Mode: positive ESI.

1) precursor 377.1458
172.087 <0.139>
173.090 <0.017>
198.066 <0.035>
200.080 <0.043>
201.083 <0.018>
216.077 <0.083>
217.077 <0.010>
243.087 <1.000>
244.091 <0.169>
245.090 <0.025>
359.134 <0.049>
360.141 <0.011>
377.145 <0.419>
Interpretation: [M+H]+, C17H20N4O6, Cc1cc2nc3c(=O)[nH]c(=O)nc-3n(CC(O)C(O)C(O)CO)c2cc1C, Riboflavin [level 2]. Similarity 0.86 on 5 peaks. Eluted at 3.3 min.
Assigned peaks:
172.087: C10H10N3+
198.066: C11H8N3O+
359.134: C17H19N4O5+ (H2O lost)
377.145: C17H21N4O6+ (precursor)

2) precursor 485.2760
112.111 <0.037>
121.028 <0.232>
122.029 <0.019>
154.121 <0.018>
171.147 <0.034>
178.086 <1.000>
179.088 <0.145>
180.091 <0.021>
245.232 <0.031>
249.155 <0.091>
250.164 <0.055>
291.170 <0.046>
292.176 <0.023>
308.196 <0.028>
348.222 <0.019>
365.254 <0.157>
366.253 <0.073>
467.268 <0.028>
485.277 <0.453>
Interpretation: Likely formula C26H36N4O5 ([M+H]+, ion C26H37N4O5+). Class: Benzene and substituted derivatives. Eluted at 3.4 min.
Assigned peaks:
121.028: C7H5O2+
178.086: C10H12NO2+
249.155: C9H21N4O4+
250.164: C11H24NO5+
291.170: C16H23N2O3+
365.254: C19H33N4O3+
366.253: C23H32N3O+
485.277: C26H37N4O5+ (precursor)

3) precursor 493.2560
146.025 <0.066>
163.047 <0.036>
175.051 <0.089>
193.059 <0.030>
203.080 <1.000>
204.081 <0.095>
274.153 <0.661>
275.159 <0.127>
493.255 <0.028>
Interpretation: Likely formula C26H32N6O4 ([M+H]+, ion C26H33N6O4+). Class: Diazanaphthalenes. Eluted at 3.5 min.
Assigned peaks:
175.051: C9H7N2O2+
203.080: C11H11N2O2+
493.255: C26H33N6O4+ (precursor)
Possible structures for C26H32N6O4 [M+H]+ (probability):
O=c1[nH]c2ccccc2c(=O)n1CCCNCCCCNCCCn1c(=O)[nH]c2ccccc2c1=O: 0.49
something else: 0.51

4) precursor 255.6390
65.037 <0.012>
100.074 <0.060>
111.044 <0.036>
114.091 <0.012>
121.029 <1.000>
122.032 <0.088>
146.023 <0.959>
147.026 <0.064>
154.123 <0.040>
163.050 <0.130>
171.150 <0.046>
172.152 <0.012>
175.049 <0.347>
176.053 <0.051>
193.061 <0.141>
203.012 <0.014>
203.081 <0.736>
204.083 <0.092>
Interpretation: Not annotated. Eluted at 3.8 min.

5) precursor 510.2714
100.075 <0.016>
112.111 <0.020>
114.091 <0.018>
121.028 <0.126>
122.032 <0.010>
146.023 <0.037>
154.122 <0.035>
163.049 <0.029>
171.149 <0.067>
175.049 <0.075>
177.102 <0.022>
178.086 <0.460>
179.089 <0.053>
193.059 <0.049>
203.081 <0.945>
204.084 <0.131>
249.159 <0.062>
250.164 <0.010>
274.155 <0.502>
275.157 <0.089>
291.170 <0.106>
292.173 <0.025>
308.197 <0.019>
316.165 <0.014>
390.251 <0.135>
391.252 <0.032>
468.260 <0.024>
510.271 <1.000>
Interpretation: Likely formula C27H35N5O5 ([M+H]+, ion C27H36N5O5+). Eluted at 3.8 min.
Assigned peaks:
121.028: C7H5O2+
171.149: C9H19N2O+
175.049: C9H7N2O2+
178.086: C10H12NO2+
203.081: C11H11N2O2+
249.159: C14H21N2O2+
274.155: C15H20N3O2+
291.170: C16H23N2O3+
510.271: C27H36N5O5+ (precursor)

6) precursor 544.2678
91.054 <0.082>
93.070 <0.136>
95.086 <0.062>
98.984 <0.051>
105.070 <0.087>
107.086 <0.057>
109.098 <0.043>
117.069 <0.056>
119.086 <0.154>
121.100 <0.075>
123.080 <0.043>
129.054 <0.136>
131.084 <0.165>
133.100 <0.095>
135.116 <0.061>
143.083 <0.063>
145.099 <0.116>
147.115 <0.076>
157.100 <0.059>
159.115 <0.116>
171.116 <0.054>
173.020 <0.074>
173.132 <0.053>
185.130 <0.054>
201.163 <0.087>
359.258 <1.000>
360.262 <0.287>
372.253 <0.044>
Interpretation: Ion formula C26H43NO9P+; adduct and structure open. Eluted at 6.3 min.
Assigned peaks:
91.054: C7H7+
93.070: C7H9+
95.086: C7H11+
98.984: H4O4P+
105.070: C8H9+
107.086: C8H11+
117.069: C9H9+
119.086: C9H11+
123.080: C8H11O+
129.054: C6H9O3+
131.084: C10H11+
133.100: C10H13+
135.116: C10H15+
157.100: C12H13+
171.116: C13H15+
173.020: C3H10O6P+
173.132: C13H17+
201.163: C15H21+
359.258: C23H35O3+
372.253: C23H34NO3+

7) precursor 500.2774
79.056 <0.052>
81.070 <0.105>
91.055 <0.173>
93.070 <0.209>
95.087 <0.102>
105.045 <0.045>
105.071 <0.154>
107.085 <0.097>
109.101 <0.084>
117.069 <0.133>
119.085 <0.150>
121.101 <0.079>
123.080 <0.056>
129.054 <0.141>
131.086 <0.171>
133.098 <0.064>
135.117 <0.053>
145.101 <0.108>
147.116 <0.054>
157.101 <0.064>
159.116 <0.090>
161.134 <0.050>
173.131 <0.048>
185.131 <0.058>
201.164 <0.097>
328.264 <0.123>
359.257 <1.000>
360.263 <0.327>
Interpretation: lysophosphatidylethanolamine; LPE 20:5; C25H42NO7P; [M+H]+. Eluted at 6.4 min.
Assigned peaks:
81.070: C6H9+
93.070: C7H9+
107.085: C8H11+
109.101: C8H13+
117.069: C9H9+
119.085: C9H11+
121.101: C9H13+
123.080: C8H11O+
129.054: C6H9O3+
131.086: C10H11+
135.117: C10H15+
145.101: C11H13+
147.116: C11H15+
157.101: C12H13+
159.116: C12H15+
201.164: C15H21+
328.264: C22H34NO+
359.257: C23H35O3+

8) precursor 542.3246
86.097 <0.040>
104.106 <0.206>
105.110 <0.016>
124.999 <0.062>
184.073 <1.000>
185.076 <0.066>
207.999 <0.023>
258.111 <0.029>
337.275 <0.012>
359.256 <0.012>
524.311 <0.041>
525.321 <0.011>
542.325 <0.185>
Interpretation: LPC 20:5, C28H48NO7P, [M+H]+; lysophosphatidylcholine by its class-specific fragments. Double-bond position and branching are not determined. Eluted at 6.5 min.
Assigned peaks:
86.097: C5H12N+
104.106: C5H14NO+
124.999: C2H6O4P+
184.073: C5H15NO4P+
524.311: C28H47NO6P+ (H2O lost)
542.325: C28H49NO7P+ (precursor)

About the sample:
Source given for the study: food metagenome
Instrument: maXis
Material: red worms
Method: dilution 5x
Data set: GFOP - subsets - Qemistree
Tags: food, global foodomics
